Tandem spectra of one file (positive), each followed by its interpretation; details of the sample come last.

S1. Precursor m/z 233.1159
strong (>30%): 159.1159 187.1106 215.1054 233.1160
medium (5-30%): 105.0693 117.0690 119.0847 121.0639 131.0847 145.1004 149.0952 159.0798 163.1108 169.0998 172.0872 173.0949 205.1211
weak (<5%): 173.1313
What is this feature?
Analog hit: Terrecyclic Acid | C=C1C(=O)CC2C3CCC(C(=O)O)C12CC3(C)C | [M+H]+ | delta -16.0313 | -CH4. Formula C14H16O3, [M+H]+. The scaffold is a hypothesis. Retention time: 7.6 min.
Fragment ions: 233.1160 precursor | 215.1054 C14H15O2+ (loss of H2O) | 205.1211 C13H17O2+ (loss of CO) | 187.1106 C13H15O+ (loss of CH2O2) | 173.0949 C12H13O+ (loss of C2H4O2) | 169.0998 C13H13+ (loss of CH2O2 + H2O) | 159.1159 C12H15+ (loss of C2H2O3) | 159.0798 C11H11O+ (loss of C3H6O2) | 145.1004 C11H13+ (loss of C3H4O3) | 131.0847 C10H11+ | 119.0847 C9H11+ | 117.0690 C9H9+ | 105.0693 C8H9+

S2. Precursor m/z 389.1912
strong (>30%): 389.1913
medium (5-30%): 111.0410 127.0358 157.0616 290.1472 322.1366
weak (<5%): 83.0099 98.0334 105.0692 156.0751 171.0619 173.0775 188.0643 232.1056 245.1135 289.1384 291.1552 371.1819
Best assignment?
Ion C20H30NaO6+, likely [M+Na]+ of C20H30O6; structure open. Another ion of the same compound would help confirm this. Retention time: 7.6 min.
Fragment ions: 389.1913 precursor | 322.1366 C15H23NaO6+• | 291.1552 C15H24NaO4+ (loss of C5H6O2) | 290.1472 C15H23NaO4+• | 289.1384 C15H22NaO4+ | 245.1135 C13H18NaO3+ | 232.1056 C12H17NaO3+• | 173.0775 C6H14NaO4+ | 171.0619 C6H12NaO4+ | 157.0616 C9H10NaO+ | 127.0358 C4H8NaO3+ | 111.0410 C4H8NaO2+ | 105.0692 C8H9+ | 83.0099 C2H4NaO2+

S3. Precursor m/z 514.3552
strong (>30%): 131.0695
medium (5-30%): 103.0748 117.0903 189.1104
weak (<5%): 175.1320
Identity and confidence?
Ion C24H52NO10+, likely [M+NH4]+ of C24H48O10; structure open. Likely class: Organooxygen compounds. Retention time: 7.6 min.
Possible structures for C24H48O10 [M+NH4]+ (probability): CC(O)COC(C)COC(C)COC(C)COC(C)COC(C)COC(C)COC(C)C(=O)O (in silico) 0.13 | CC(O)COC(C)COC(C)COC(C)COC(C)COC(C)COC(C)COCCC(=O)O 0.10 | CC(O)COC(C)COC(C)COC(C)C(=O)OC(C)COC(C)COC(C)COC(C)CO 0.04 | other 0.73
Fragment ions: 189.1104 C9H17O4+ | 175.1320 C9H19O3+ | 131.0695 C6H11O3+ | 117.0903 C6H13O2+ | 103.0748 C5H11O2+

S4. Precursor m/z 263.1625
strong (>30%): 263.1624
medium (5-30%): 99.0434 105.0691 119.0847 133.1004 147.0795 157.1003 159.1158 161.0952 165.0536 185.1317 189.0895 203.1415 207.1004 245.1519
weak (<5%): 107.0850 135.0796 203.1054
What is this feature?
The ion is C16H23O3+. Retention time: 7.6 min.
Fragment ions: 263.1624 precursor | 245.1519 C16H21O2+ (loss of H2O) | 207.1004 C12H15O3+ (loss of C4H8) | 203.1415 C14H19O+ (loss of C2H4O2) | 203.1054 C13H15O2+ (loss of C3H8O) | 189.0895 C12H13O2+ (loss of C4H10O) | 185.1317 C14H17+ (loss of C2H6O3) | 165.0536 C9H9O3+ (loss of C7H14) | 161.0952 C11H13O+ | 159.1158 C12H15+ | 157.1003 C12H13+ | 147.0795 C10H11O+ | 135.0796 C9H11O+ | 133.1004 C10H13+ | 119.0847 C9H11+ | 107.0850 C8H11+ | 105.0691 C8H9+ | 99.0434 C5H7O2+

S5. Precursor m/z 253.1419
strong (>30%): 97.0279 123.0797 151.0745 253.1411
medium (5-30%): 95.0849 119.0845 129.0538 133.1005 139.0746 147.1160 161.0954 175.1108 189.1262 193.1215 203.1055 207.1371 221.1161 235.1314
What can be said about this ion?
Ion C14H21O4+, likely [M+H]+ of C14H20O4; structure open. Retention time: 7.7 min.
Fragment ions: 253.1411 precursor | 235.1314 C14H19O3+ (loss of H2O) | 221.1161 C13H17O3+ (loss of CH4O) | 207.1371 C13H19O2+ (loss of CH2O2) | 203.1055 C13H15O2+ (loss of CH6O2) | 193.1215 C12H17O2+ (loss of C2H4O2) | 189.1262 C13H17O+ (loss of CH2O2 + H2O) | 175.1108 C12H15O+ (loss of C2H6O3) | 161.0954 C11H13O+ (loss of C3H8O3) | 151.0745 C9H11O2+ | 147.1160 C11H15+ | 139.0746 C8H11O2+ | 133.1005 C10H13+ | 129.0538 C6H9O3+ | 123.0797 C8H11O+ | 119.0845 C9H11+ | 97.0279 C5H5O2+ | 95.0849 C7H11+

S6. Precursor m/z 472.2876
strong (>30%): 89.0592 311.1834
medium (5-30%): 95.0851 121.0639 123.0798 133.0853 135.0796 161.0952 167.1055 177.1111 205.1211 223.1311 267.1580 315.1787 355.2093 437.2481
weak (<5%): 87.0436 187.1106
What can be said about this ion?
Ion C24H42NO8+, likely [M+NH4]+ of C24H38O8; structure open. Retention time: 7.8 min.
Fragment ions: 355.2093 C19H31O6+ | 315.1787 C16H27O6+ | 311.1834 C17H27O5+ | 267.1580 C15H23O4+ | 223.1311 C13H19O3+ | 205.1211 C13H17O2+ | 177.1111 C8H17O4+ | 167.1055 C10H15O2+ | 161.0952 C11H13O+ | 135.0796 C9H11O+ | 133.0853 C6H13O3+ | 123.0798 C8H11O+ | 121.0639 C8H9O+ | 95.0851 C7H11+ | 89.0592 C4H9O2+

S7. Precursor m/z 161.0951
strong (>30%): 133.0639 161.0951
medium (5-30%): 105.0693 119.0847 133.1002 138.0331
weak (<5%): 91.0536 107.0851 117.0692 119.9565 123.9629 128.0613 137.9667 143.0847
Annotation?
The ion is C11H13O+. Retention time: 7.6 min.
Fragment ions: 161.0951 precursor | 143.0847 C11H11+ (loss of H2O) | 133.1002 C10H13+ (loss of CO) | 133.0639 C9H9O+ (loss of C2H4) | 119.0847 C9H11+ (loss of C2H2O) | 117.0692 C9H9+ (loss of C2H4O) | 105.0693 C8H9+ (loss of C3H4O) | 91.0536 C7H7+ (loss of C4H6O)

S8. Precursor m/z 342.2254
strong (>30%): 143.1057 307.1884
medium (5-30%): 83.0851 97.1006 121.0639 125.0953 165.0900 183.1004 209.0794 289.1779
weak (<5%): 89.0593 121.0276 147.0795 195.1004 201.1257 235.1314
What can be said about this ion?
Ion C18H32NO5+, likely [M+NH4]+ of C18H28O5; structure open. Retention time: 7.8 min.
Fragment ions: 307.1884 C18H27O4+ (loss of H2O + NH3) | 289.1779 C18H25O3+ (loss of 2 H2O + NH3) | 183.1004 C10H15O3+ | 165.0900 C10H13O2+ | 143.1057 C8H15O2+ | 125.0953 C8H13O+ | 121.0639 C8H9O+ | 121.0276 C7H5O2+ | 97.1006 C7H13+ | 83.0851 C6H11+

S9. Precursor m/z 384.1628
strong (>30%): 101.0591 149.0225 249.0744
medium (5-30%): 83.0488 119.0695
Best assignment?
Ion C18H26NO8+, likely [M+NH4]+ of C18H22O8; structure open. Retention time: 7.5 min.
Possible structures for C18H22O8 [M+NH4]+ (probability): 5-[2-(4-carboxybutoxycarbonyl)benzoyl]oxypentanoic acid, O=C(O)CCCCOC(=O)c1ccccc1C(=O)OCCCCC(=O)O 0.40 | bis(5-hydroxypentanoyl) benzene-1,2-dicarboxylate, O=C(CCCCO)OC(=O)c1ccccc1C(=O)OC(=O)CCCCO 0.05 | 2-[2-(1-carboxybutoxycarbonyl)benzoyl]oxypentanoic acid, CCCC(OC(=O)c1ccccc1C(=O)OC(CCC)C(=O)O)C(=O)O 0.04 | other 0.51
Fragment ions: 249.0744 C13H13O5+ | 149.0225 C8H5O3+ | 119.0695 C5H11O3+ | 101.0591 C5H9O2+ | 83.0488 C5H7O+

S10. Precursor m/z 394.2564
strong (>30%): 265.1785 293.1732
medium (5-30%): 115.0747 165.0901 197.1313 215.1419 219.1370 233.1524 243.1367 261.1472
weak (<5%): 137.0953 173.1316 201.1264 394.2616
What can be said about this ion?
Level 4: C22H36NO5+. Retention time: 7.5 min.
Fragment ions: 293.1732 C17H25O4+ | 265.1785 C16H25O3+ | 261.1472 C16H21O3+ | 233.1524 C15H21O2+ | 219.1370 C14H19O2+ | 215.1419 C15H19O+ | 201.1264 C14H17O+ | 197.1313 C15H17+ | 165.0901 C10H13O2+ | 137.0953 C9H13O+ | 115.0747 C6H11O2+

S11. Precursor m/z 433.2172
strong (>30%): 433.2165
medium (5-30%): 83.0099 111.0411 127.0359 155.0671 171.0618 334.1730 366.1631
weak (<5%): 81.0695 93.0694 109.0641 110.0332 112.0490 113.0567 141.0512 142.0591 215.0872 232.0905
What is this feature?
Ion C22H34NaO7+, likely [M+Na]+ of C22H34O7; structure open. Another ion of the same compound would help confirm this. Retention time: 7.7 min.
Fragment ions: 433.2165 precursor | 366.1631 C17H27NaO7+• | 334.1730 C17H27NaO5+• | 215.0872 C8H16NaO5+ | 171.0618 C6H12NaO4+ | 155.0671 C6H12NaO3+ | 141.0512 C5H10NaO3+ | 127.0359 C4H8NaO3+ | 113.0567 C4H10NaO2+ | 111.0411 C4H8NaO2+ | 109.0641 C7H9O+ | 93.0694 C7H9+ | 83.0099 C2H4NaO2+ | 81.0695 C6H9+

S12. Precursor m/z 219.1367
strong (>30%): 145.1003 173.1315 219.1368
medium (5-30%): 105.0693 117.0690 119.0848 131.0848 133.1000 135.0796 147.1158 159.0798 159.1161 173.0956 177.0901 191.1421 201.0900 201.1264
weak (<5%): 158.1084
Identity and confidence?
The ion is C14H19O2+. Retention time: 7.5 min.
Fragment ions: 219.1368 precursor | 201.1264 C14H17O+ (loss of H2O) | 191.1421 C13H19O+ (loss of CO) | 177.0901 C11H13O2+ (loss of C3H6) | 173.1315 C13H17+ (loss of CH2O2) | 173.0956 C12H13O+ (loss of C2H6O) | 159.1161 C12H15+ (loss of C2H4O2) | 159.0798 C11H11O+ (loss of C3H8O) | 147.1158 C11H15+ (loss of C3H4O2) | 145.1003 C11H13+ (loss of C3H6O2) | 135.0796 C9H11O+ (loss of C5H8O) | 133.1000 C10H13+ (loss of C4H6O2) | 131.0848 C10H11+ (loss of C4H8O2) | 119.0848 C9H11+ | 117.0690 C9H9+ | 105.0693 C8H9+

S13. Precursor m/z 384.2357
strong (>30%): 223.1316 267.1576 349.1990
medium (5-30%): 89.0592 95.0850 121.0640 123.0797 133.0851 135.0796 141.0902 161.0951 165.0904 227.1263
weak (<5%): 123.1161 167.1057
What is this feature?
Ion C20H34NO6+, likely [M+NH4]+ of C20H30O6; structure open. Retention time: 7.6 min.
Fragment ions: 349.1990 C20H29O5+ (loss of H2O + NH3) | 267.1576 C15H23O4+ | 227.1263 C12H19O4+ | 223.1316 C13H19O3+ | 167.1057 C10H15O2+ | 165.0904 C10H13O2+ | 161.0951 C11H13O+ | 141.0902 C8H13O2+ | 135.0796 C9H11O+ | 133.0851 C6H13O3+ | 123.0797 C8H11O+ | 121.0640 C8H9O+ | 95.0850 C7H11+ | 89.0592 C4H9O2+

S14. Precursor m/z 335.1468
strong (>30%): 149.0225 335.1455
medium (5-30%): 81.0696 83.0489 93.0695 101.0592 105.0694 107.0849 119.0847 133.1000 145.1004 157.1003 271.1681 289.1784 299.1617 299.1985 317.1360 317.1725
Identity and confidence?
The ion is C18H23O6+. Retention time: 7.6 min.
Fragment ions: 335.1455 precursor | 317.1360 C18H21O5+ (loss of H2O) | 157.1003 C12H13+ | 149.0225 C8H5O3+ | 145.1004 C11H13+ | 133.1000 C10H13+ | 119.0847 C9H11+ | 107.0849 C8H11+ | 105.0694 C8H9+ | 101.0592 C5H9O2+ | 93.0695 C7H9+ | 83.0489 C5H7O+ | 81.0696 C6H9+

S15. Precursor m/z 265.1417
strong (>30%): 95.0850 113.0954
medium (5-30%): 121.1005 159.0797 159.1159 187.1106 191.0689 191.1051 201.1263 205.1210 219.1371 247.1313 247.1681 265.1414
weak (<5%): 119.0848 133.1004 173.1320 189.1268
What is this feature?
The ion is C15H21O4+. Retention time: 7.5 min.
Fragment ions: 265.1414 precursor | 247.1313 C15H19O3+ (loss of H2O) | 219.1371 C14H19O2+ (loss of CH2O2) | 205.1210 C13H17O2+ (loss of C2H4O2) | 201.1263 C14H17O+ (loss of CH2O2 + H2O) | 191.1051 C12H15O2+ (loss of C3H6O2) | 191.0689 C11H11O3+ (loss of C4H10O) | 189.1268 C13H17O+ (loss of C2H4O3) | 187.1106 C13H15O+ (loss of C2H6O3) | 173.1320 C13H17+ (loss of C2H4O4) | 159.1159 C12H15+ | 159.0797 C11H11O+ | 133.1004 C10H13+ | 121.1005 C9H13+ | 119.0848 C9H11+ | 113.0954 C7H13O+ | 95.0850 C7H11+

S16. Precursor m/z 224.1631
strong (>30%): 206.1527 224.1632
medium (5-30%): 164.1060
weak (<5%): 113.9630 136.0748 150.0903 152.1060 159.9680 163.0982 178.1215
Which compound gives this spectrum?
Ion C13H22NO2+, likely [M+H]+ of C13H21NO2; structure open. Retention time: 7.7 min.
Fragment ions: 224.1632 precursor | 206.1527 C13H20NO+ (loss of H2O) | 178.1215 C11H16NO+ (loss of C2H6O) | 164.1060 C10H14NO+ (loss of C3H8O) | 152.1060 C9H14NO+ (loss of C4H8O) | 150.0903 C9H12NO+ (loss of C4H10O)

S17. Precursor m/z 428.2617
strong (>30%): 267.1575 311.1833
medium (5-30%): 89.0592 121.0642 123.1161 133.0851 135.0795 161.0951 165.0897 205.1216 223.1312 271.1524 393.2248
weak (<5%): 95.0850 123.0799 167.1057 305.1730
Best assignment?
Ion C22H38NO7+, likely [M+NH4]+ of C22H34O7; structure open. Retention time: 7.7 min.
Fragment ions: 393.2248 C22H33O6+ (loss of H2O + NH3) | 311.1833 C17H27O5+ | 271.1524 C14H23O5+ | 267.1575 C15H23O4+ | 223.1312 C13H19O3+ | 205.1216 C13H17O2+ | 167.1057 C10H15O2+ | 165.0897 C10H13O2+ | 161.0951 C11H13O+ | 135.0795 C9H11O+ | 133.0851 C6H13O3+ | 123.1161 C9H15+ | 123.0799 C8H11O+ | 121.0642 C8H9O+ | 95.0850 C7H11+ | 89.0592 C4H9O2+

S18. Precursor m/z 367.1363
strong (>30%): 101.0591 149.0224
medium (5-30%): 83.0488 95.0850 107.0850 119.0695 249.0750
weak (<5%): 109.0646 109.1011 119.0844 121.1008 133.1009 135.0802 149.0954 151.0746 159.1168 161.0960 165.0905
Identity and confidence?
Ion C18H23O8+, likely [M+H]+ of C18H22O8; structure open. Retention time: 7.5 min.
Possible structures for C18H22O8 [M+H]+ (probability): 5-[2-(4-carboxybutoxycarbonyl)benzoyl]oxypentanoic acid, O=C(O)CCCCOC(=O)c1ccccc1C(=O)OCCCCC(=O)O 0.16 | other 0.84
Fragment ions: 249.0750 C13H13O5+ | 149.0224 C8H5O3+ | 133.1009 C10H13+ | 119.0844 C9H11+ | 119.0695 C5H11O3+ | 107.0850 C8H11+ | 101.0591 C5H9O2+ | 95.0850 C7H11+ | 83.0488 C5H7O+

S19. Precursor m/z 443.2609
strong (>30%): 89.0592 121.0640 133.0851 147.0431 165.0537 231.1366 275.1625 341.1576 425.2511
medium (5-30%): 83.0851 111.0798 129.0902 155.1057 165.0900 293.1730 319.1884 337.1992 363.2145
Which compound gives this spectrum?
The ion is C23H39O8+. Retention time: 7.5 min.
Fragment ions: 425.2511 C23H37O7+ (loss of H2O) | 363.2145 C21H31O5+ (loss of C2H8O3) | 341.1576 C17H25O7+ | 337.1992 C19H29O5+ | 293.1730 C17H25O4+ | 231.1366 C15H19O2+ | 165.0900 C10H13O2+ | 165.0537 C9H9O3+ | 155.1057 C9H15O2+ | 147.0431 C9H7O2+ | 133.0851 C6H13O3+ | 129.0902 C7H13O2+ | 121.0640 C8H9O+ | 111.0798 C7H11O+ | 89.0592 C4H9O2+ | 83.0851 C6H11+

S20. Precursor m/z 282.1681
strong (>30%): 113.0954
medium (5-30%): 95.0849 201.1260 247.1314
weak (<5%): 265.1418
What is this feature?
The ion is C15H24NO4+. Retention time: 7.5 min.
Fragment ions: 265.1418 C15H21O4+ (loss of NH3) | 247.1314 C15H19O3+ (loss of H2O + NH3) | 201.1260 C14H17O+ (loss of CH7NO3) | 113.0954 C7H13O+ | 95.0849 C7H11+

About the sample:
Source given for the study: environmental samples
Mass spectrometer: Q Exactive
Extract: PPL solid-phase extraction
Setting: BEAST 2018 mesocosm experiment
Bloom: 3
Material: seawater dissolved organic matter
Project: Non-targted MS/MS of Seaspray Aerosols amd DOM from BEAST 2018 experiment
Tags: DOM, Seaspray, Aerosol
